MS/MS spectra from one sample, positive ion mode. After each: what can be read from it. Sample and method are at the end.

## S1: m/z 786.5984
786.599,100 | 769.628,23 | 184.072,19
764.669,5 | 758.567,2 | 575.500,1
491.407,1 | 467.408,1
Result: Level 3: PC 36:2 | C44H84NO8P | [M+H]+. Observed at 579 s.
Peaks:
- m/z 786.599 C44H85NO8P+ (precursor)
- m/z 758.567 C42H81NO8P+
- m/z 575.500 C37H67O4+
- m/z 491.407 C31H55O4+
- m/z 467.408 C29H55O4+
- m/z 184.072 C5H15NO4P+

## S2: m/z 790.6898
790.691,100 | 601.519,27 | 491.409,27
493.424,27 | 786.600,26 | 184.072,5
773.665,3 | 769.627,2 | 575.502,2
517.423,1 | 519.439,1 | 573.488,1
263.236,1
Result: Level 3: TG 46:3 | C49H88O6 | [M+NH4]+. Observed at 580 s.
Peaks:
- m/z 790.691 C49H92NO6+ (precursor)
- m/z 773.665 C49H89O6+
- m/z 601.519 C39H69O4+
- m/z 575.502 C37H67O4+
- m/z 573.488 C37H65O4+
- m/z 519.439 C33H59O4+
- m/z 517.423 C33H57O4+
- m/z 493.424 C31H57O4+
- m/z 491.409 C31H55O4+

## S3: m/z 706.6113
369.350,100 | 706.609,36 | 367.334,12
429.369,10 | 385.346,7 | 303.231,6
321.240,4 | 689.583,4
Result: Lipid CE 20:4;O (C47H76O3, [M+NH4]+); chains and positions are not fixed. Observed at 589 s.
Peaks:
- m/z 706.609 C47H80NO3+ (precursor)
- m/z 429.369 C29H49O2+
- m/z 385.346 C27H45O+
- m/z 369.350 C27H45+
- m/z 367.334 C27H43+
- m/z 321.240 C20H33O3+
- m/z 303.231 C20H31O2+

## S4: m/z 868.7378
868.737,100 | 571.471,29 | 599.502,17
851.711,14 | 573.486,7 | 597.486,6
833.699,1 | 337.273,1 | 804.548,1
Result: [M+NH4]+ of TG 52:6, C55H94O6 (rule-based lipid annotation). Observed at 590 s.
Peaks:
- m/z 868.737 C55H98NO6+ (precursor)
- m/z 851.711 C55H95O6+
- m/z 599.502 C39H67O4+
- m/z 597.486 C39H65O4+
- m/z 573.486 C37H65O4+
- m/z 571.471 C37H63O4+

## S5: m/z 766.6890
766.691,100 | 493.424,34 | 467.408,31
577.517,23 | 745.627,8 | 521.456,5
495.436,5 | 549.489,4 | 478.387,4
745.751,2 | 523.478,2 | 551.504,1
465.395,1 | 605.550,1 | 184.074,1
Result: Level 3: TG 44:1 | C47H88O6 | [M+NH4]+. Observed at 592 s.
Peaks:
- m/z 766.691 C47H92NO6+ (precursor)
- m/z 577.517 C37H69O4+
- m/z 551.504 C35H67O4+
- m/z 549.489 C35H65O4+
- m/z 521.456 C33H61O4+
- m/z 493.424 C31H57O4+
- m/z 467.408 C29H55O4+

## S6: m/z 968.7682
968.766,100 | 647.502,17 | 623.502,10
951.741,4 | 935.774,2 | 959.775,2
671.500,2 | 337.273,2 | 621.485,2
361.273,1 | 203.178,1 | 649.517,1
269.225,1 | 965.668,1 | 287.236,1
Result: Lipid: TG 60:12 (C63H98O6, [M+NH4]+). Observed at 596 s.
Peaks:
- m/z 968.766 C63H102NO6+ (precursor)
- m/z 951.741 C63H99O6+
- m/z 671.500 C45H67O4+
- m/z 649.517 C43H69O4+
- m/z 647.502 C43H67O4+
- m/z 623.502 C41H67O4+
- m/z 621.485 C41H65O4+
- m/z 361.273 C23H37O3+
- m/z 337.273 C21H37O3+
- m/z 287.236 C20H31O+
- m/z 269.225 C20H29+
- m/z 203.178 C15H23+

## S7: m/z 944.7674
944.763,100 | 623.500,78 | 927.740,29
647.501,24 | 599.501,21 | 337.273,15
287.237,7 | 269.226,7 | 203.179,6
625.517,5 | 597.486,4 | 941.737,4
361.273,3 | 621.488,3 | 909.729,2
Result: Lipid: TG 58:10 (C61H98O6, [M+NH4]+). Observed at 598 s.
Peaks:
- m/z 944.763 C61H102NO6+ (precursor)
- m/z 927.740 C61H99O6+
- m/z 647.501 C43H67O4+
- m/z 625.517 C41H69O4+
- m/z 623.500 C41H67O4+
- m/z 599.501 C39H67O4+
- m/z 597.486 C39H65O4+
- m/z 361.273 C23H37O3+
- m/z 337.273 C21H37O3+
- m/z 287.237 C20H31O+
- m/z 269.226 C20H29+
- m/z 203.179 C15H23+

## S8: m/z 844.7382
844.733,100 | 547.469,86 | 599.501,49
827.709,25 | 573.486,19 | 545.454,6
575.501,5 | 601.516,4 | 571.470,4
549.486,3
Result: triacylglycerol; TG 50:4; C53H94O6; [M+NH4]+. Observed at 600 s.
Peaks:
- m/z 844.733 C53H98NO6+ (precursor)
- m/z 827.709 C53H95O6+
- m/z 601.516 C39H69O4+
- m/z 599.501 C39H67O4+
- m/z 575.501 C37H67O4+
- m/z 573.486 C37H65O4+
- m/z 571.470 C37H63O4+
- m/z 547.469 C35H63O4+
- m/z 545.454 C35H61O4+

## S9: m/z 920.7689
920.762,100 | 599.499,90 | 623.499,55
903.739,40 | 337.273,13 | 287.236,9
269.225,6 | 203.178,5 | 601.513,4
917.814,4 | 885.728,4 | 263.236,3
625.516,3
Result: [M+NH4]+ of TG 56:8, C59H98O6 (rule-based lipid annotation). Sum composition; the individual chains are not resolved. Observed at 601 s.
Peaks:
- m/z 920.762 C59H102NO6+ (precursor)
- m/z 903.739 C59H99O6+
- m/z 885.728 C59H97O5+
- m/z 623.499 C41H67O4+
- m/z 599.499 C39H67O4+
- m/z 337.273 C21H37O3+
- m/z 287.236 C20H31O+
- m/z 269.225 C20H29+
- m/z 203.178 C15H23+

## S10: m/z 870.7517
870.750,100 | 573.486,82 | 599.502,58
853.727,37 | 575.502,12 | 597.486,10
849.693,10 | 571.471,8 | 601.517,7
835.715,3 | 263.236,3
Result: Lipid: TG 52:5 (C55H96O6, [M+NH4]+). Observed at 602 s.
Peaks:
- m/z 870.750 C55H100NO6+ (precursor)
- m/z 853.727 C55H97O6+
- m/z 835.715 C55H95O5+
- m/z 601.517 C39H69O4+
- m/z 599.502 C39H67O4+
- m/z 597.486 C39H65O4+
- m/z 575.502 C37H67O4+
- m/z 573.486 C37H65O4+
- m/z 571.471 C37H63O4+

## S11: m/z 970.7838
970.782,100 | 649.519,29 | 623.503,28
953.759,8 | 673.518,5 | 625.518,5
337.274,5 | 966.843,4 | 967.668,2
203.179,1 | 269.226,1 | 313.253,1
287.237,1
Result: Level 3: TG 60:11 | C63H100O6 | [M+NH4]+. Observed at 606 s.
Peaks:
- m/z 970.782 C63H104NO6+ (precursor)
- m/z 953.759 C63H101O6+
- m/z 673.518 C45H69O4+
- m/z 649.519 C43H69O4+
- m/z 625.518 C41H69O4+
- m/z 623.503 C41H67O4+
- m/z 337.274 C21H37O3+
- m/z 313.253 C22H33O+
- m/z 287.237 C20H31O+
- m/z 269.226 C20H29+
- m/z 203.179 C15H23+

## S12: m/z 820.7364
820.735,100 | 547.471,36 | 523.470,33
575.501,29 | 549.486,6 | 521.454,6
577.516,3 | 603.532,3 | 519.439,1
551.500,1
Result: triacylglycerol; TG 48:2; C51H94O6; [M+NH4]+. Observed at 612 s.
Peaks:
- m/z 820.735 C51H98NO6+ (precursor)
- m/z 603.532 C39H71O4+
- m/z 577.516 C37H69O4+
- m/z 575.501 C37H67O4+
- m/z 549.486 C35H65O4+
- m/z 547.471 C35H63O4+
- m/z 523.470 C33H63O4+
- m/z 521.454 C33H61O4+

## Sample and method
Species: Mus musculus
Study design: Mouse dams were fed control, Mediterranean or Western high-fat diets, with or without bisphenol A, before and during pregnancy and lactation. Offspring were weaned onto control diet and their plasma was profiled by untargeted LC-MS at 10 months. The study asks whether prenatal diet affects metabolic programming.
Sample metadata: material: plasma; treatment: maternal control diet plus BPA; time: 10 months
Study: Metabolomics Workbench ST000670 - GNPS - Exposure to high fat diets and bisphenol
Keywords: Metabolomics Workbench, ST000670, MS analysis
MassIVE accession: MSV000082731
